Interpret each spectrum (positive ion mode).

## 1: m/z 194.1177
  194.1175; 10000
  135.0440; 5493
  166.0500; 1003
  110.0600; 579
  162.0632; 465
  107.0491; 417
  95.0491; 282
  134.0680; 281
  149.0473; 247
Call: Ion formula C11H16NO2+; adduct and structure open. Eluted at 2.9 min.
Peak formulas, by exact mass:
  194.1175: C11H16NO2+ precursor
  135.0440: C8H7O2+ (C3H9N lost)
  110.0600: C6H8NO+ (C5H8O lost)
  107.0491: C7H7O+ (C4H9NO lost)
  95.0491: C6H7O+ (C5H9NO lost)
Possible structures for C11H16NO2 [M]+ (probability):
  (4-carboxyphenyl)methyl-trimethylazanium, C[N+](C)(C)Cc1ccc(C(=O)O)cc1, p=0.30
  not listed, p=0.70

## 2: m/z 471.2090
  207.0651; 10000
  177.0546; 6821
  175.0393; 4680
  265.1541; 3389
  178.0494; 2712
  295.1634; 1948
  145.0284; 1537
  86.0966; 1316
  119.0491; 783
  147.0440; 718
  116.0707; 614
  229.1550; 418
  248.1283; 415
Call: C25H31N2O7+; most likely C25H30N2O7 as [M+H]+. No structure assigned. Eluted at 3.2 min.
Peak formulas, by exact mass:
  265.1541: C14H21N2O3+
  248.1283: C14H18NO3+
  229.1550: C11H21N2O3+
  207.0651: C11H11O4+
  178.0494: C9H8NO3+
  177.0546: C10H9O3+
  175.0393: C10H7O3+
  147.0440: C9H7O2+
  145.0284: C9H5O2+
  119.0491: C8H7O+
  116.0707: C5H10NO2+
  86.0966: C5H12N+
Possible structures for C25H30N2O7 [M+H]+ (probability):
  COc1cc(C=CC(=O)NCCCCNC(=O)C=Cc2cc(OC)c(O)c(OC)c2)ccc1O (in silico), p=0.16
  COc1cc(C=CC(=O)N(CCCCN)C(=O)C=Cc2cc(OC)c(O)c(OC)c2)ccc1O (in silico), p=0.03
  not listed, p=0.81

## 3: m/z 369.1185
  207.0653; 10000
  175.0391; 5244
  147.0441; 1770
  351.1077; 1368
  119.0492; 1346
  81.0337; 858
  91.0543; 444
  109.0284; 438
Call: Ion formula C17H21O9+; adduct and structure open. Class: Cinnamic acids and derivatives. Eluted at 3.2 min.
Peak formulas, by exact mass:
  351.1077: C17H19O8+ (H2O lost)
  207.0653: C11H11O4+ (C6H10O5 lost)
  175.0391: C10H7O3+ (C7H14O6 lost)
  147.0441: C9H7O2+
  119.0492: C8H7O+
  109.0284: C6H5O2+
  91.0543: C7H7+
  81.0337: C5H5O+

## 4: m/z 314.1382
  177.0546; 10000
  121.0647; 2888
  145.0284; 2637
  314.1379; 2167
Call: Level 2: feruloyltyramine | C18H19NO4 | [M+H]+ | COc1cc(C=CC(=O)NCCc2ccc(O)cc2)ccc1O. Belongs to Phenols. Eluted at 3.2 min.
Peak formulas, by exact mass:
  314.1379: C18H20NO4+ precursor
  177.0546: C10H9O3+ feruloyl acylium
  145.0284: C9H5O2+ (C9H15NO2 lost)
  121.0647: C8H9O+ (*CCc1ccc(O)cc1)

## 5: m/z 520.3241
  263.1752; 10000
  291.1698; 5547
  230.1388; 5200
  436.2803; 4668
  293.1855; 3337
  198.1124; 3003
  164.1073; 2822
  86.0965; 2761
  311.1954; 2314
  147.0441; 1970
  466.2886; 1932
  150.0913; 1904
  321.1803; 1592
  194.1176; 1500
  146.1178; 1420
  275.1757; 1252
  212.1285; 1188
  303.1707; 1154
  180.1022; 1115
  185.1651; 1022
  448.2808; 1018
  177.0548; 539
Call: Ion formula C24H46N3O9+; adduct and structure open. Another ion of the same compound would help confirm this. Eluted at 2.9 min.
Peak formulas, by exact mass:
  448.2808: C24H38N3O5+ (H8O4 lost)
  436.2803: C23H38N3O5+ (CH8O4 lost)
  311.1954: C16H27N2O4+
  275.1757: C16H23N2O2+
  263.1752: C15H23N2O2+
  230.1388: C11H20NO4+
  212.1285: C11H18NO3+
  198.1124: C10H16NO3+
  194.1176: C11H16NO2+
  185.1651: C10H21N2O+
  180.1022: C10H14NO2+
  177.0548: C10H9O3+
  164.1073: C10H14NO+
  150.0913: C9H12NO+
  147.0441: C9H7O2+
  146.1178: C7H16NO2+
  86.0965: C5H12N+

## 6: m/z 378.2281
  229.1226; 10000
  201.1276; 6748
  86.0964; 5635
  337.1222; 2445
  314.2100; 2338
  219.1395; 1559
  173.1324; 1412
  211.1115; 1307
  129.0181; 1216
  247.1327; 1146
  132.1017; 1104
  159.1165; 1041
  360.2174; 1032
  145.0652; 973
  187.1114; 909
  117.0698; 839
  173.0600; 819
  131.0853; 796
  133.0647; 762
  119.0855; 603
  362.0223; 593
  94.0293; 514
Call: C21H32NO5+; most likely C21H31NO5 as [M+H]+. No structure assigned. Eluted at 3.1 min.
Peak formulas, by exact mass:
  360.2174: C21H30NO4+ (H2O lost)
  314.2100: C20H28NO2+ (CH2O2 + H2O lost)
  247.1327: C15H19O3+ (C6H13NO2 lost)
  229.1226: C15H17O2+ (C6H15NO3 lost)
  201.1276: C14H17O+ (C7H15NO4 lost)
  187.1114: C13H15O+ (C8H17NO4 lost)
  173.1324: C13H17+
  173.0600: C11H9O2+
  159.1165: C12H15+
  145.0652: C10H9O+
  133.0647: C9H9O+
  132.1017: C6H14NO2+
  131.0853: C10H11+
  129.0181: C5H5O4+
  119.0855: C9H11+
  117.0698: C9H9+
  94.0293: C5H4NO+
  86.0964: C5H12N+

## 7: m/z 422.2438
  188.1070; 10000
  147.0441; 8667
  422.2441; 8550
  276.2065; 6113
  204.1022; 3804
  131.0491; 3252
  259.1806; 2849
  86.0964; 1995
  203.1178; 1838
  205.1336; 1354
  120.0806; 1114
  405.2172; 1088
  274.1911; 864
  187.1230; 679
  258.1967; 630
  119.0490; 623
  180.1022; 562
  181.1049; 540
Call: C25H32N3O3+; most likely C25H31N3O3 as [M+H]+. No structure assigned. Eluted at 3.0 min.
Peak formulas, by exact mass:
  422.2441: C25H32N3O3+ precursor
  405.2172: C25H29N2O3+ (NH3 lost)
  276.2065: C16H26N3O+ (C9H6O2 lost)
  274.1911: C16H24N3O+ (C9H8O2 lost)
  259.1806: C16H23N2O+ (C9H9NO2 lost)
  258.1967: C16H24N3+ (C9H8O3 lost)
  205.1336: C12H17N2O+
  204.1022: C12H14NO2+
  203.1178: C12H15N2O+
  188.1070: C12H14NO+
  187.1230: C12H15N2+
  180.1022: C10H14NO2+
  147.0441: C9H7O2+
  131.0491: C9H7O+
  120.0806: C8H10N+
  119.0490: C8H7O+
  86.0964: C5H12N+

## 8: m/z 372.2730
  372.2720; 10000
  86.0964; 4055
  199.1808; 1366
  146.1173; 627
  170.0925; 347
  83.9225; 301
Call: C18H39NNaO5+; most likely C18H39NO5 as [M+Na]+. No structure assigned. Another ion of the same compound would help confirm this. Eluted at 3.2 min.
Peak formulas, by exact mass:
  372.2720: C18H39NNaO5+ precursor
  146.1173: C7H16NO2+
  86.0964: C5H12N+

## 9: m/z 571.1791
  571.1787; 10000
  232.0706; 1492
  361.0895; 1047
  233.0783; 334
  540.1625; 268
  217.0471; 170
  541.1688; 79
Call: C27H32NaO12+; most likely C27H32O12 as [M+Na]+. No structure assigned. Class: Organooxygen compounds. Eluted at 2.9 min.
Peak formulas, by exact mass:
  571.1787: C27H32NaO12+ precursor
  540.1625: C26H29NaO11+•
  361.0895: C16H18NaO8+
  233.0783: C11H14NaO4+
  232.0706: C11H13NaO4+•
  217.0471: C10H10NaO4+
Possible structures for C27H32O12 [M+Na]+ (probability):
  COc1cc(C=CC(=O)OCC2OC(Oc3c(OC)cc(C=CCO)cc3OC)C(O)C(O)C2O)ccc1O (in silico), p=0.12
  not listed, p=0.88

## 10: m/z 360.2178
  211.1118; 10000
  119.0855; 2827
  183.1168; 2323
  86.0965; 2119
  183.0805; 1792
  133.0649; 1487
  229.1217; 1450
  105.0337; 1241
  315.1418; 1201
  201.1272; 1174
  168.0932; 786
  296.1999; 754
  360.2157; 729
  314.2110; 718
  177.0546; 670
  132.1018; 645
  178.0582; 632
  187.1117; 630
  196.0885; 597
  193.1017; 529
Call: Best ion formula, uncertain: C21H30NO4+. Eluted at 3.1 min.
Peak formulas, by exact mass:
  360.2157: C21H30NO4+ precursor
  314.2110: C20H28NO2+ (CH2O2 lost)
  296.1999: C20H26NO+ (CH2O2 + H2O lost)
  229.1217: C15H17O2+ (C6H13NO2 lost)
  211.1118: C15H15O+ (C6H15NO3 lost)
  201.1272: C14H17O+ (C7H13NO3 lost)
  193.1017: C15H13+ (C6H17NO4 lost)
  187.1117: C13H15O+ (C8H15NO3 lost)
  183.1168: C14H15+ (C7H15NO4 lost)
  183.0805: C13H11O+ (C8H19NO3 lost)
  177.0546: C10H9O3+ (C11H21NO lost)
  133.0649: C9H9O+
  132.1018: C6H14NO2+
  119.0855: C9H11+
  105.0337: C7H5O+
  86.0965: C5H12N+

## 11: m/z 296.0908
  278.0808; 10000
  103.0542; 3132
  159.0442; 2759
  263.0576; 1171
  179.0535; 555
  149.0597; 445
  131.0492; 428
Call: C17H14NO4+; most likely C17H13NO4 as [M+H]+. No structure assigned. Eluted at 3.0 min.
Peak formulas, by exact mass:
  278.0808: C17H12NO3+ (H2O lost)
  263.0576: C16H9NO3+•
  159.0442: C10H7O2+ (C7H7NO2 lost)
  149.0597: C9H9O2+ (C8H5NO2 lost)
  131.0492: C9H7O+ (C8H7NO3 lost)
  103.0542: C8H7+ (C9H7NO4 lost)

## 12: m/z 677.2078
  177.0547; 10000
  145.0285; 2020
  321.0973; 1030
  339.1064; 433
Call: helonioside A, COc1cc(C=CC(=O)OCC2OC(CO)(OC3OC(CO)C(O)C(O)C3O)C(OC(=O)C=Cc3ccc(O)c(OC)c3)C2O)ccc1O or a close isomer (C32H38O17, [M+H-H2O]+). Class: Cinnamic acids and derivatives. Eluted at 2.8 min.
Peak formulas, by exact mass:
  339.1064: C16H19O8+
  321.0973: C16H17O7+
  177.0547: C10H9O3+
  145.0285: C9H5O2+

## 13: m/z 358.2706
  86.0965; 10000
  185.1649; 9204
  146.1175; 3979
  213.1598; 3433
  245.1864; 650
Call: C18H36N3O4+; most likely C18H35N3O4 as [M+H]+. No structure assigned. Class: Polypeptides. Eluted at 3.0 min.
Peak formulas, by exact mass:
  245.1864: C12H25N2O3+ (C6H11NO lost)
  213.1598: C11H21N2O2+ (C7H15NO2 lost)
  185.1649: C10H21N2O+ (C8H15NO3 lost)
  146.1175: C7H16NO2+
  86.0965: C5H12N+

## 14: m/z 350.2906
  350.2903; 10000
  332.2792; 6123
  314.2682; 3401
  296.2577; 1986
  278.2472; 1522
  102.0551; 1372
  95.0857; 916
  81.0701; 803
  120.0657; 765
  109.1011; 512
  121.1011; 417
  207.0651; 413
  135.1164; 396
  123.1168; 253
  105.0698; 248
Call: C18H40NO5+; most likely C18H39NO5 as [M+H]+. No structure assigned. Eluted at 3.2 min.
Peak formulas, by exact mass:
  350.2903: C18H40NO5+ precursor
  332.2792: C18H38NO4+ (H2O lost)
  314.2682: C18H36NO3+ (2 H2O lost)
  296.2577: C18H34NO2+ (3 H2O lost)
  278.2472: C18H32NO+ (H8O4 lost)
  135.1164: C10H15+
  123.1168: C9H15+
  121.1011: C9H13+
  120.0657: C4H10NO3+
  109.1011: C8H13+
  105.0698: C8H9+
  102.0551: C4H8NO2+
  95.0857: C7H11+
  81.0701: C6H9+

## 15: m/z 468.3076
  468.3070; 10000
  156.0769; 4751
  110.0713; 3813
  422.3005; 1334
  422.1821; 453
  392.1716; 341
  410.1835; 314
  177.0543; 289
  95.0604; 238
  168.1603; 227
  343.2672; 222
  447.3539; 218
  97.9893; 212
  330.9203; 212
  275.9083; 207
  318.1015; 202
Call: C24H42N3O6+; most likely C24H41N3O6 as [M+H]+. No structure assigned. Eluted at 3.2 min.
Peak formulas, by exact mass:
  468.3070: C24H42N3O6+ precursor
  422.3005: C23H40N3O4+ (CH2O2 lost)
  177.0543: C10H9O3+
  156.0769: C6H10N3O2+
  110.0713: C5H8N3+
  95.0604: C5H7N2+

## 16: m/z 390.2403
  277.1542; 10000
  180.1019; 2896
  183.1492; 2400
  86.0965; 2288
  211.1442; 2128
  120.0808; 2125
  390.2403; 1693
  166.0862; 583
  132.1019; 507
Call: C21H32N3O4+; most likely C21H31N3O4 as [M+H]+. No structure assigned. Eluted at 3.0 min.
Peak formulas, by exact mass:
  390.2403: C21H32N3O4+ precursor
  277.1542: C15H21N2O3+ (C6H11NO lost)
  211.1442: C11H19N2O2+ (C10H13NO2 lost)
  183.1492: C10H19N2O+
  180.1019: C10H14NO2+
  166.0862: C9H12NO2+
  132.1019: C6H14NO2+
  120.0808: C8H10N+
  86.0965: C5H12N+
Possible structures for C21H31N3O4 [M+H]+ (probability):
  COC(=O)C(Cc1ccccc1)NC(=O)C1CCCN1C(=O)C(N)CC(C)C (in silico), p=0.18
  CCC(C)C(N)C(=O)N1CCCC1C(=O)NC(Cc1ccccc1)C(=O)OC (in silico), p=0.03
  not listed, p=0.79

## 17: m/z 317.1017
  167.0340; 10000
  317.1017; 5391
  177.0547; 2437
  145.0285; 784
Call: C17H17O6+; most likely C17H16O6 as [M+H]+. No structure assigned. Eluted at 3.0 min.
Peak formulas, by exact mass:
  317.1017: C17H17O6+ precursor
  177.0547: C10H9O3+ (C7H8O3 lost)
  167.0340: C8H7O4+ (C9H10O2 lost)
  145.0285: C9H5O2+ (C8H12O4 lost)
Possible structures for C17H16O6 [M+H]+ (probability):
  COc1cc(O)c(C(=O)C=Cc2ccc(O)c(OC)c2)c(O)c1, p=0.10
  Eriodictyol 7,3'-dimethyl ether, COc1cc(O)c2c(c1)OC(c1ccc(O)c(OC)c1)CC2=O, p=0.08
  not listed, p=0.82

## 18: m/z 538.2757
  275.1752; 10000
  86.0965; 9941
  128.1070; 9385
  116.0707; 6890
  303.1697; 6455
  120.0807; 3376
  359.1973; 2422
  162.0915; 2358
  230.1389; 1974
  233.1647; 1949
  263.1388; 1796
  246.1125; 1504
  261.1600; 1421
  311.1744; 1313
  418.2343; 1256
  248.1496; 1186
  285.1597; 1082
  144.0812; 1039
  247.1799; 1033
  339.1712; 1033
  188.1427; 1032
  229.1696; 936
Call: C26H40N3O9+; most likely C26H39N3O9 as [M+H]+. No structure assigned. Eluted at 3.0 min.
Peak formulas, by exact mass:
  418.2343: C22H32N3O5+ (C4H8O4 lost)
  359.1973: C20H27N2O4+ (C6H13NO5 lost)
  311.1744: C19H23N2O2+
  303.1697: C17H23N2O3+
  285.1597: C17H21N2O2+
  275.1752: C16H23N2O2+
  263.1388: C14H19N2O3+
  261.1600: C15H21N2O2+
  248.1496: C11H22NO5+
  247.1799: C15H23N2O+
  246.1125: C14H16NO3+
  233.1647: C14H21N2O+
  230.1389: C11H20NO4+
  229.1696: C15H21N2+
  188.1427: C13H18N+
  162.0915: C10H12NO+
  144.0812: C10H10N+
  128.1070: C7H14NO+
  120.0807: C8H10N+
  116.0707: C5H10NO2+
  86.0965: C5H12N+

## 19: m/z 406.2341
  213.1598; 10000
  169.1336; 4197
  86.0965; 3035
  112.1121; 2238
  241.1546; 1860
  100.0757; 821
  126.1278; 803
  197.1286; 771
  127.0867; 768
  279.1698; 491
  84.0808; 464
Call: C21H32N3O5+; most likely C21H31N3O5 as [M+H]+. No structure assigned. Eluted at 2.9 min.
Peak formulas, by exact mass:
  279.1698: C15H23N2O3+ (C6H9NO2 lost)
  241.1546: C12H21N2O3+ (C9H11NO2 lost)
  213.1598: C11H21N2O2+ (C10H11NO3 lost)
  197.1286: C10H17N2O2+
  169.1336: C9H17N2O+
  127.0867: C6H11N2O+
  126.1278: C8H16N+
  112.1121: C7H14N+
  100.0757: C5H10NO+
  86.0965: C5H12N+
  84.0808: C5H10N+

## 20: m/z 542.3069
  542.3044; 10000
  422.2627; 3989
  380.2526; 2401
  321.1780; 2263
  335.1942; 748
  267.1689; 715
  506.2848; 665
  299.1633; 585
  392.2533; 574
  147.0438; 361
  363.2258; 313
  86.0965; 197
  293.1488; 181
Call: Ion formula C24H45N3NaO9+; adduct and structure open. Eluted at 2.9 min.
Peak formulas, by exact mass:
  542.3044: C24H45N3NaO9+ precursor
  380.2526: C18H35N3NaO4+ (C6H10O5 lost)
  363.2258: C18H32N2NaO4+ (C6H13NO5 lost)
  335.1942: C16H28N2NaO4+
  321.1780: C15H26N2NaO4+
  147.0438: C9H7O2+
  86.0965: C5H12N+

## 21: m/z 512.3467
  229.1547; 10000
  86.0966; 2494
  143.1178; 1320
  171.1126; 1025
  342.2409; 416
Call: C25H46N5O6+; most likely C25H45N5O6 as [M+H]+. No structure assigned. Eluted at 3.0 min.
Peak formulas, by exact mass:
  229.1547: C11H21N2O3+
  171.1126: C8H15N2O2+
  143.1178: C7H15N2O+
  86.0966: C5H12N+

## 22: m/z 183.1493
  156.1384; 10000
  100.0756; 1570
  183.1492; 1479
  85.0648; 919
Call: C10H19N2O+; most likely C10H18N2O as [M+H]+. No structure assigned. Eluted at 2.9 min.
Peak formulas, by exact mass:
  183.1492: C10H19N2O+ precursor
  156.1384: C9H18NO+ (HCN lost)
  100.0756: C5H10NO+ (C5H9N lost)
  85.0648: C5H9O+ (C5H10N2 lost)

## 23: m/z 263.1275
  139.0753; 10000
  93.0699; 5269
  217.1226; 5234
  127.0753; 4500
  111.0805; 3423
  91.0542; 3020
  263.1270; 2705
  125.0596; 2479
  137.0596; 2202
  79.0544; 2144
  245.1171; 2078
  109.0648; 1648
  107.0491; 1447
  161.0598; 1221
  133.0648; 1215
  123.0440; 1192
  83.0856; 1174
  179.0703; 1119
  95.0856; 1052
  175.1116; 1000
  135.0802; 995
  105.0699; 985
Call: Ion formula C15H19O4+; adduct and structure open. Eluted at 2.9 min.
Peak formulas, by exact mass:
  263.1270: C15H19O4+ precursor
  245.1171: C15H17O3+ (H2O lost)
  217.1226: C14H17O2+ (CH2O2 lost)
  179.0703: C10H11O3+ (C5H8O lost)
  175.1116: C12H15O+ (C3H4O3 lost)
  161.0598: C10H9O2+ (C5H10O2 lost)
  139.0753: C8H11O2+ (C7H8O2 lost)
  137.0596: C8H9O2+ (C7H10O2 lost)
  135.0802: C9H11O+ (C6H8O3 lost)
  133.0648: C9H9O+ (C6H10O3 lost)
  127.0753: C7H11O2+ (C8H8O2 lost)
  125.0596: C7H9O2+ (C8H10O2 lost)
  123.0440: C7H7O2+ (C8H12O2 lost)
  111.0805: C7H11O+ (C8H8O3 lost)
  109.0648: C7H9O+ (C8H10O3 lost)
  107.0491: C7H7O+ (C8H12O3 lost)
  105.0699: C8H9+ (C7H10O4 lost)
  95.0856: C7H11+ (C8H8O4 lost)
  93.0699: C7H9+ (C8H10O4 lost)
  91.0542: C7H7+ (C8H12O4 lost)
  83.0856: C6H11+ (C9H8O4 lost)
  79.0544: C6H7+ (C9H12O4 lost)

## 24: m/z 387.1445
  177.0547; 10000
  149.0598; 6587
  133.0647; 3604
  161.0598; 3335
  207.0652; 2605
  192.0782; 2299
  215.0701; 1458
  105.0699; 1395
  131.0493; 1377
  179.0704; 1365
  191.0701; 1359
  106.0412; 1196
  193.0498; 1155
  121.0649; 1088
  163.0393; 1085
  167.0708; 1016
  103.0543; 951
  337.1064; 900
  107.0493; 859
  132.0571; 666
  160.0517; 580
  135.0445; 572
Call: Ion formula C21H23O7+; adduct and structure open. Eluted at 3.1 min.
Peak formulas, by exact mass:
  337.1064: C20H17O5+ (CH6O2 lost)
  215.0701: C13H11O3+ (C8H12O4 lost)
  207.0652: C11H11O4+ (C10H12O3 lost)
  193.0498: C10H9O4+ (C11H14O3 lost)
  192.0782: C11H12O3+•
  191.0701: C11H11O3+ (C10H12O4 lost)
  179.0704: C10H11O3+
  177.0547: C10H9O3+
  167.0708: C9H11O3+
  163.0393: C9H7O3+
  161.0598: C10H9O2+
  149.0598: C9H9O2+
  135.0445: C8H7O2+
  133.0647: C9H9O+
  131.0493: C9H7O+
  121.0649: C8H9O+
  107.0493: C7H7O+
  106.0412: C7H6O+•
  105.0699: C8H9+
  103.0543: C8H7+

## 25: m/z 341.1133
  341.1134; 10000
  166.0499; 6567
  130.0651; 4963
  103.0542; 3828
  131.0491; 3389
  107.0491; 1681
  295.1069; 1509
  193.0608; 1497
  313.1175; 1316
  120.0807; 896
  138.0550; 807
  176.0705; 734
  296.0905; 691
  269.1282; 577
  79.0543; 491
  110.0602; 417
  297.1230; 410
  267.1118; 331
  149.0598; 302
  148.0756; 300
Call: Best ion formula, uncertain: C18H17N2O5+. Eluted at 3.2 min.
Peak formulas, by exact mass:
  341.1134: C18H17N2O5+ precursor
  313.1175: C17H17N2O4+ (CO lost)
  297.1230: C17H17N2O3+ (CO2 lost)
  296.0905: C17H14NO4+ (CH3NO lost)
  295.1069: C17H15N2O3+ (CH2O2 lost)
  269.1282: C16H17N2O2+ (C2O3 lost)
  267.1118: C16H15N2O2+ (C2H2O3 lost)
  193.0608: C9H9N2O3+ (C9H8O2 lost)
  176.0705: C10H10NO2+ (C8H7NO3 lost)
  166.0499: C8H8NO3+ (C10H9NO2 lost)
  149.0598: C9H9O2+ (C9H8N2O3 lost)
  148.0756: C9H10NO+ (C9H7NO4 lost)
  138.0550: C7H8NO2+
  131.0491: C9H7O+
  130.0651: C9H8N+
  120.0807: C8H10N+
  110.0602: C6H8NO+
  107.0491: C7H7O+
  103.0542: C8H7+
  79.0543: C6H7+

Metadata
Sample origin: Zea mays, Bacillus subtilis
Mass spectrometer: Q-Exactive
Preparation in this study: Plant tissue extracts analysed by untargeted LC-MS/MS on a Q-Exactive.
Material: seed
Time: time point T4
Study: Corn Time Laps II
Repository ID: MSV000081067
